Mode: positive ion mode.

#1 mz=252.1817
>20%	163.1206	175.1230 [C11H15N2+ (CH7N3O lost)]	193.1335 [C11H17N2O+ (CH5N3 lost)]
5-20%	106.0634	121.0750 [C7H9N2+]	133.0760 [C8H9N2+]	134.0837	147.0914 [C9H11N2+]	150.0887	151.0888	159.0909 [C10H11N2+ (C2H11N3O lost)]	161.1033	162.1149 [C10H14N2+•]	164.1292	175.0821	176.1258	194.1361	218.1270
Annotation: Likely formula C12H21N5O ([M+H]+, ion C12H22N5O+). Observed at 220 s.

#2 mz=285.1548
>20%	152.1066 [C9H14NO+]	180.1020 [C10H14NO2+]
5-20%	120.0756 [C3H10N3O2+]	121.0754 [C7H9N2+]	128.0692	130.0964 [C5H12N3O+]	135.0924 [C8H11N2+]	136.0765 [C8H10NO+]	146.0837 [C9H10N2+•]	158.1172 [C8H16NO2+]	162.0954	163.0989	164.0923 [C6H14NO4+]	182.1180 [C10H16NO2+]	195.1486 [C11H19N2O+ (CH2N2O3 lost)]	226.1153	268.1288 [C12H18N3O4+ (NH3 lost)]	285.1537 [C12H21N4O4+ precursor]
Annotation: Best formula C12H20N4O4 as [M+H]+; not identified further. Observed at 120 s.

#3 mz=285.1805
>20%	163.1224 [C10H15N2+]	181.1330 [C10H17N2O+]	267.1690 [C14H23N2O3+ (H2O lost)]	285.1808 [C14H25N2O4+ precursor]
5-20%	121.0755 [C7H9N2+]	123.0901	124.0984	137.1053	139.0853 [C7H11N2O+]	149.1053	177.1381 [C11H17N2+]	182.1362	199.1442 [C10H19N2O2+ (C4H6O2 lost)]	207.1119 [C11H15N2O2+ (C3H10O2 lost)]	209.1273 [C11H17N2O2+ (C3H8O2 lost)]	210.1334	249.1606 [C14H21N2O2+ (2 H2O lost)]	268.1702
Annotation: Ion formula C14H25N2O4+; adduct and structure open. Observed at 145 s.

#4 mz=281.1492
>20%	177.1029 [C10H13N2O+]	195.1126 [C10H15N2O2+ (C4H6O2 lost)]	281.1490 [C14H21N2O4+ precursor]
5-20%	87.0440 [C4H7O2+]	109.0771 [C6H9N2+]	133.0753 [C8H9N2+]	138.0558 [C7H8NO2+]	147.0905 [C9H11N2+]	149.1059	159.0920 [C10H11N2+]	175.1195	196.1140	203.1174 [C12H15N2O+ (C2H6O3 lost)]	221.1281 [C12H17N2O2+ (C2H4O2 lost)]	224.0933	235.1447 [C13H19N2O2+ (CH2O2 lost)]	263.1406 [C14H19N2O3+ (H2O lost)]	279.1713
Annotation: Tentative composition C14H21N2O4+. Observed at 222 s.

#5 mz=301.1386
>20%	124.0377	138.1266 [C9H16N+]	148.0770	162.0909 [C10H12NO+]	166.0844	174.0919 [C11H12NO+]	176.1063 [C11H14NO+]	186.0909 [C12H12NO+]	188.0693 [C11H10NO2+]	192.1008 [C11H14NO2+]	194.0789	202.0877	204.1027 [C12H14NO2+ (CH7NO4 lost)]	206.0793	209.0940	210.0748 [C10H12NO4+ (C3H9NO2 lost)]	220.0976 [C12H14NO3+ (CH7NO3 lost)]	266.1019 [C13H16NO5+ (H2O + NH3 lost)]
Annotation: Ion formula C13H21N2O6+; adduct and structure open. Observed at 165 s.

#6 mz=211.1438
>20%	109.0763 [C6H9N2+]	121.0752 [C7H9N2+ (C4H10O2 lost)]	123.0917 [C7H11N2+ (C4H8O2 lost)]	135.0903	149.1073 [C9H13N2+ (C2H6O2 lost)]	150.1141 [C9H14N2+•]	193.1335 [C11H17N2O+ (H2O lost)]	211.1437 [C11H19N2O2+ precursor]
5-20%	95.0581	108.0678 [C6H8N2+•]	122.0793	134.0789	136.0991 [C8H12N2+•]	137.1045	151.1201	163.1223 [C10H15N2+ (CH4O2 lost)]	175.1241 [C11H15N2+ (2 H2O lost)]	209.1270
Annotation: Ion formula C11H19N2O2+; adduct and structure open. Observed at 56 s.

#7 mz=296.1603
>20%	133.0762 [C8H9N2+]	137.1059	149.0688	151.0845	163.0852	165.0999	175.0852 [C10H11N2O+]	191.1219	193.0993	237.1246 [C12H17N2O3+ (C2H5NO lost)]	278.1481 [C14H20N3O3+ (H2O lost)]	279.1332 [C14H19N2O4+ (NH3 lost)]	294.1705	296.1578 [C14H22N3O4+ precursor]
5-20%	136.0738	192.1029 [C11H14NO2+]	203.1096	205.1015
Annotation: Likely formula C14H21N3O4 ([M+H]+, ion C14H22N3O4+). Observed at 76 s.

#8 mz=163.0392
>20%	89.0388 [C7H5+ (C2H2O3 lost)]	117.0326 [C8H5O+ (CH2O2 lost)]	135.0430 [C8H7O2+ (CO lost)]
5-20%	90.0397	91.0514	93.0583	107.0485 [C7H7O+ (C2O2 lost)]	109.0568	109.0755	117.0538	119.0577	121.0738	132.0728	133.0823	134.0384	135.0901	136.0904	145.0749
Annotation: Ion formula C9H7O3+; adduct and structure open. Observed at 193 s.
Ranked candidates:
Caffeic acid, O=C(O)C=Cc1ccc(O)c(O)c1 as [M+H-H2O]+ 0.21
2-hydroxycyclohepta[b]furan-8-one, O=c1ccccc2cc(O)oc12 as [M+H]+ 0.05
4-oxatricyclo[5.2.1.02,6]deca-2(6),8-diene-3,5-dione, O=C1OC(=O)C2=C1C1C=CC2C1 as [M+H]+ 0.03
not listed 0.71

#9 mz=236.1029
>20%	107.0602 [C6H7N2+]	109.0757 [C6H9N2+]	125.0697 [C6H9N2O+]	162.1012 [C9H12N3+ (C2H2O3 lost)]	179.1166	190.0970 [C10H12N3O+ (CH2O2 lost)]	191.0825 [C10H11N2O2+ (CH3NO lost)]	236.1030 [C11H14N3O3+ precursor]
5-20%	110.0242 [C5H4NO2+]	121.0755 [C7H9N2+]	135.0927 [C8H11N2+]	145.0736	146.0594 [C9H8NO+ (C2H6N2O2 lost)]	148.0751 [C9H10NO+ (C2H4N2O2 lost)]	159.0884	161.1073 [C10H13N2+ (CHNO3 lost)]	163.1055	221.1359
Annotation: Ion formula C11H14N3O3+; adduct and structure open. Observed at 200 s.

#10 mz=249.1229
>20%	106.0659 [C7H8N+]	118.0643 [C8H8N+]	133.0744	145.0752 [C9H9N2+]	146.0838 [C9H10N2+•]	147.0910 [C9H11N2+]	159.0941	160.0961 [C7H14NO3+ (C6H3N lost)]	161.1058	163.0862 [C9H11N2O+ (C4H6O2 lost)]	163.1234 [C10H15N2+ (C3H2O3 lost)]	173.1043	175.0884	203.1185 [C12H15N2O+ (CH2O2 lost)]	249.1246 [C13H17N2O3+ precursor]
5-20%	84.0807 [C5H10N+]	134.0699	192.0646 [C10H10NO3+ (C3H7N lost)]
Annotation: Likely formula C13H16N2O3 ([M+H]+, ion C13H17N2O3+). Observed at 103 s.

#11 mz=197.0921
>20%	94.0276 [C5H4NO+]	118.0645 [C8H8N+ (CH5NO3 lost)]	136.0748 [C8H10NO+ (CH3NO2 lost)]	162.0557 [C9H8NO2+ (H2O + NH3 lost)]
5-20%	80.0534	87.0459	91.0518	93.0579	94.0666	106.0651 [C7H8N+ (C2H5NO3 lost)]	108.0796 [C7H10N+ (C2H3NO3 lost)]	133.0741	135.0900	137.0787	147.0923	148.0974	163.0609	165.1032
Annotation: Ion formula C9H13N2O3+; adduct and structure open. Observed at 184 s.

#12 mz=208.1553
>20%	149.1073 [C9H13N2+ (CH5N3 lost)]
5-20%	107.0602 [C6H7N2+]	108.0676 [C6H8N2+•]	121.0754 [C7H9N2+ (C3H9N3 lost)]	125.0697	133.0751 [C8H9N2+ (C2H9N3 lost)]	150.1101
<5%	109.0733	119.0595	120.0671	134.0829	191.1208
Annotation: Likely formula C10H17N5 ([M+H]+, ion C10H18N5+). Observed at 208 s.

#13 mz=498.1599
>20%	139.0384 [C7H7O3+]	180.0651 [C9H10NO3+]	198.0754 [C9H12NO4+]	291.0860 [C15H15O6+]	318.0964 [C16H16NO6+]	336.1086 [C16H18NO7+]
5-20%	140.0423	141.0535 [C7H9O3+]	150.0556 [C8H8NO2+]	151.0381 [C8H7O3+]	165.0532 [C9H9O3+]	167.0340 [C8H7O4+]	168.0656 [C8H10NO3+]	169.0502 [C8H9O4+]	210.0762 [C10H12NO4+]	301.0711 [C16H13O6+]	319.0847 [C9H19O12+]	337.1128
Annotation: Likely formula C22H27NO12 ([M+H]+, ion C22H28NO12+). Observed at 192 s.

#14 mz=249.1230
>20%	133.0788	145.0755 [C9H9N2+]	163.1213	171.0923 [C11H11N2+ (C2H6O3 lost)]	172.0985 [C11H12N2+•]	175.1210	177.1383 [C11H17N2+ (C2O3 lost)]	193.1327 [C11H17N2O+ (C2O2 lost)]	203.1543	229.1361	231.1124 [C13H15N2O2+ (H2O lost)]	232.1148
5-20%	104.0519	123.0882	147.0917 [C9H11N2+]	161.1040	189.1033 [C11H13N2O+ (C2H4O2 lost)]	233.1308
Annotation: Likely formula C13H16N2O3 ([M+H]+, ion C13H17N2O3+). Observed at 216 s.

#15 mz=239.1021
>20%	118.0641 [C8H8N+]	130.0637	146.0596 [C9H8NO+ (C2H7NO3 lost)]	147.0658 [C6H11O4+ (C5H4N2 lost)]	147.0900	148.0749 [C9H10NO+ (C2H5NO3 lost)]	149.0766	192.0659 [C10H10NO3+ (CH5NO lost)]	193.0684	221.1286	239.1041 [C11H15N2O4+ precursor]
5-20%	120.0796 [C8H10N+]	121.0783	135.0916 [C8H11N2+]	136.0767 [C8H10NO+]	161.1066 [C10H13N2+ (CH2O4 lost)]	175.0860 [C10H11N2O+ (CH2O2 + H2O lost)]	203.1178
Annotation: Likely formula C11H14N2O4 ([M+H]+, ion C11H15N2O4+). Observed at 66 s.

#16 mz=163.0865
>20%	118.0640 [C8H8N+ (CH3NO lost)]	145.0751 [C9H9N2+ (H2O lost)]
5-20%	91.0531 [C7H7+ (C2H4N2O lost)]	105.0454 [C6H5N2+ (C3H6O lost)]	109.0776	116.0484 [C8H6N+ (CH5NO lost)]	117.0564 [C8H7N+•]	119.0588	120.0668	121.0768 [C7H9N2+ (C2H2O lost)]	122.0831	128.0490 [C9H6N+ (H2O + NH3 lost)]	130.0513 [C8H6N2+•]	131.0585	135.0925 [C8H11N2+ (CO lost)]	137.1079	143.0608	146.0767
Annotation: Ion formula C9H11N2O+; adduct and structure open. Observed at 67 s.

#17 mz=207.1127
>20%	133.0757 [C8H9N2+ (C3H6O2 lost)]	134.0823	161.1072 [C10H13N2+ (CH2O2 lost)]	179.1169 [C10H15N2O+ (CO lost)]	207.1125 [C11H15N2O2+ precursor]
5-20%	93.0564 [C6H7N+•]	94.0645 [C6H8N+]	118.0624	119.0601 [C7H7N2+ (C4H8O2 lost)]	121.0753 [C7H9N2+ (C4H6O2 lost)]	125.0473 [C6H7NO2+•]	130.0642 [C9H8N+ (C2H7NO2 lost)]	135.0908 [C8H11N2+ (C3H4O2 lost)]	144.0773	146.0609 [C9H8NO+ (C2H7NO lost)]	146.0835 [C9H10N2+•]	162.1109	163.1230 [C10H15N2+ (CO2 lost)]
Annotation: Ion formula C11H15N2O2+; adduct and structure open. Observed at 148 s.

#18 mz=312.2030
>20%	163.1229 [C10H15N2+]	175.1221 [C11H15N2+]	217.1332 [C13H17N2O+ (CH9N3O2 lost)]	235.1440 [C13H19N2O2+ (CH7N3O lost)]	253.1547 [C13H21N2O3+ (CH5N3 lost)]	312.2028 [C14H26N5O3+ precursor]
5-20%	147.0910 [C9H11N2+]	162.1142 [C10H14N2+•]	164.1254	189.1380 [C12H17N2+]	191.1177 [C11H15N2O+]	205.1361	218.1322	222.1713 [C11H20N5+ (C3H6O3 lost)]	254.1575	260.1393	278.1494	295.1754 [C14H23N4O3+ (NH3 lost)]
Annotation: Tentative composition C14H26N5O3+. Observed at 201 s.

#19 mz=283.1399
>20%	132.0800 [C9H10N+]	134.0957 [C9H12N+]	162.0913 [C10H12NO+]	178.0860 [C10H12NO2+]	206.0814 [C11H12NO3+ (CH7N3O lost)]	265.1295 [C12H17N4O3+ (H2O lost)]
5-20%	94.0652 [C6H8N+]	108.0432	110.0604 [C6H8NO+]	112.0863 [C5H10N3+]	117.0685	119.0717 [C8H9N+•]	135.0969	144.0800 [C10H10N+]	160.0749 [C10H10NO+]	161.1068 [C10H13N2+]	177.1023 [C10H13N2O+]	205.0968 [C11H13N2O2+ (CH6N2O2 lost)]
Annotation: Likely formula C12H18N4O4 ([M+H]+, ion C12H19N4O4+). Class: Carboxylic acids and derivatives. Observed at 63 s.

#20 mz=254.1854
>20%	159.0887	162.1151 [C10H14N2+•]	219.1478 [C13H19N2O+ (H2O + NH3 lost)]	237.1600 [C13H21N2O2+ (NH3 lost)]	238.1616
5-20%	108.0760	122.0825 [C7H10N2+•]	135.0913 [C8H11N2+]	147.0918	148.0744	149.1060 [C9H13N2+]	160.0993	161.1061 [C10H13N2+ (C3H11NO2 lost)]	163.1213	171.0907	175.1228 [C11H15N2+ (C2H9NO2 lost)]	177.1012 [C10H13N2O+ (C3H11NO lost)]	189.1089
Annotation: Best formula C13H23N3O2 as [M+H]+; not identified further. Observed at 151 s.

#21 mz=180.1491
>20%	121.0755 [C7H9N2+ (C3H9N lost)]	122.0837 [C7H10N2+•]	133.0749	163.1226 [C10H15N2+ (NH3 lost)]
5-20%	94.0619	107.0616	109.0775	121.1013 [C9H13+ (CH5N3 lost)]	123.0871	135.0898	136.1039	139.0864	147.0911	148.1002 [C9H12N2+•]	161.1078	164.0342	164.0728	164.1244
Annotation: Likely formula C10H17N3 ([M+H]+, ion C10H18N3+). Observed at 133 s.

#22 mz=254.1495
>20%	107.0605 [C6H7N2+]	108.0438 [C6H6NO+]	109.0752 [C6H9N2+]	120.0700	121.0743	123.0900	137.1058	139.0852	147.0893	148.1133	149.0717 [C8H9N2O+]	151.0861 [C8H11N2O+]	161.1053	163.0865 [C9H11N2O+ (C3H9NO2 lost)]	164.1075 [C10H14NO+ (C2H6N2O2 lost)]	165.1035	175.0842	237.1231 [C12H17N2O3+ (NH3 lost)]
Annotation: Ion formula C12H20N3O3+; adduct and structure open. This ion alone may not settle the call. Observed at 59 s.

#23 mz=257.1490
>20%	107.0594 [C6H7N2+]	132.0659 [C5H10NO3+]	144.0715	145.0751 [C9H9N2+]	146.0848 [C9H10N2+•]	147.0916 [C9H11N2+]	149.1073 [C9H13N2+]	150.0903 [C9H12NO+]	159.0929	165.1022 [C9H13N2O+ (C3H8O3 lost)]	165.1418	173.1049	177.1011 [C10H13N2O+ (C2H8O3 lost)]	183.0996	203.1174 [C12H15N2O+ (3 H2O lost)]	221.1303	222.1315	239.1382 [C12H19N2O3+ (H2O lost)]
Annotation: Likely formula C12H20N2O4 ([M+H]+, ion C12H21N2O4+). Observed at 157 s.
Ranked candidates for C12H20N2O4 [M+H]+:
4-[5-(3,4-dihydroxybutyl)pyrazin-2-yl]butane-1,2-diol, OCC(O)CCc1cnc(CCC(O)CO)cn1 0.15
not listed 0.85

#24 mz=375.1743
>20%	161.1107	201.1001	203.1173 [C12H15N2O+]	215.1180 [C13H15N2O+]	216.1270 [C13H16N2O+•]	231.1110 [C13H15N2O2+]	233.1242	243.1107	257.1228 [C9H21O8+]	261.1215 [C14H17N2O3+]	267.1360	275.1371 [C15H19N2O3+]	293.1440	303.1330 [C16H19N2O4+ (H8O4 lost)]	321.1438 [C16H21N2O5+ (3 H2O lost)]	339.1554 [C16H23N2O6+ (2 H2O lost)]	357.1646 [C16H25N2O7+ (H2O lost)]	375.1756 [C16H27N2O8+ precursor]
Annotation: Likely formula C16H26N2O8 ([M+H]+, ion C16H27N2O8+). Observed at 155 s.

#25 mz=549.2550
>20%	163.0390 [C9H7O3+]	234.1103	251.1388 [C13H19N2O3+]
5-20%	164.0425	221.0882 [C6H13N4O5+]	222.0739	235.1183	239.1041 [C11H15N2O4+]	246.0725 [C8H12N3O6+]	252.1412	263.1024 [C13H15N2O4+]	264.0854 [C13H14NO5+]	299.1185
<5%	89.1077	145.0252 [C4H5N2O4+]	178.0842	236.0902	300.1261
Annotation: Likely formula C26H36N4O9 ([M+H]+, ion C26H37N4O9+). Observed at 170 s.

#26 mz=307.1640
>20%	135.0432 [C8H7O2+]	145.0277 [C9H5O2+]	163.0384 [C9H7O3+]	219.0638 [C12H11O4+ (C4H12N2 lost)]
5-20%	117.0328 [C8H5O+]	128.1067 [C7H14NO+]	147.0432 [C9H7O2+]	164.0424	173.0591 [C11H9O2+]	177.0579	187.1243	234.1118 [C13H16NO3+ (C3H7NO lost)]	307.1638 [C16H23N2O4+ precursor]
<5%	163.0842	191.0693 [C11H11O3+]	201.0545	219.1105	220.0668
Annotation: Likely formula C16H22N2O4 ([M+H]+, ion C16H23N2O4+). Observed at 216 s.

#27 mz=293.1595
>20%	147.0904 [C9H11N2+]	203.1286 [C11H15N4+ (C3H6O3 lost)]	215.1283 [C12H15N4+ (C2H6O3 lost)]	227.1281 [C13H15N4+ (CH6O3 lost)]	229.1437 [C13H17N4+ (CH2O2 + H2O lost)]	231.1223 [C12H15N4O+ (C2H6O2 lost)]	239.1299 [C14H15N4+ (3 H2O lost)]	245.1368	257.1389 [C14H17N4O+ (2 H2O lost)]	275.1477	293.1609 [C14H21N4O3+ precursor]
5-20%	123.0908 [C7H11N2+]	127.0391 [C6H7O3+]	135.0909 [C8H11N2+]	168.1004 [C7H12N4O+•]	177.1033 [C10H13N2O+]	202.1185 [C8H16N3O3+ (C6H5N lost)]	204.1314
Annotation: Likely formula C14H20N4O3 ([M+H]+, ion C14H21N4O3+). Observed at 100 s.

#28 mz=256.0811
>20%	98.0617	106.0631	123.0910	127.0388 [C6H7O3+]	136.0751 [C8H10NO+]	140.0700 [C7H10NO2+]	148.0437	150.0542 [C8H8NO2+]	151.0849	164.0693 [C9H10NO2+ (C2H4O4 lost)]	168.0647 [C8H10NO3+ (C3H4O3 lost)]	180.0278 [C8H6NO4+ (C3H8O2 lost)]	191.1170	192.0657 [C10H10NO3+ (CH2O2 + H2O lost)]	194.0443 [C9H8NO4+ (C2H6O2 lost)]	210.0738	238.0694 [C11H12NO5+ (H2O lost)]	239.1747
Annotation: Likely formula C11H13NO6 ([M+H]+, ion C11H14NO6+). Observed at 85 s.

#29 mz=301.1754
>20%	137.1063 [C8H13N2+]	179.1173 [C10H15N2O+]	223.1444 [C12H19N2O2+ (C2H6O3 lost)]	283.1637 [C14H23N2O4+ (H2O lost)]	301.1758 [C14H25N2O5+ precursor]
5-20%	123.0913 [C7H11N2+]	124.0969	151.1213	167.1177 [C9H15N2O+]	197.1282 [C10H17N2O2+]	209.1286 [C11H17N2O2+ (C3H8O3 lost)]	215.1391 [C10H19N2O3+ (C4H6O2 lost)]	237.1577	239.1392 [C12H19N2O3+ (C2H6O2 lost)]	253.1539 [C13H21N2O3+ (CH4O2 lost)]	265.1536 [C14H21N2O3+ (2 H2O lost)]
<5%	139.0365	153.1007
Annotation: Best formula C14H24N2O5 as [M+H]+; not identified further. Observed at 77 s.

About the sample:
Sample origin: Solanum tuberosum
MS platform: maXis Impact
Study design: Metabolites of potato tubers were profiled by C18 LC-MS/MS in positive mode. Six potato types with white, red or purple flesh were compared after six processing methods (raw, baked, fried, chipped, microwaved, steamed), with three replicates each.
Strain: Purple Majesty
Material: potato tuber
Method: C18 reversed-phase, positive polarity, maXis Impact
Treatment: Chips
Flesh color: Purple
Data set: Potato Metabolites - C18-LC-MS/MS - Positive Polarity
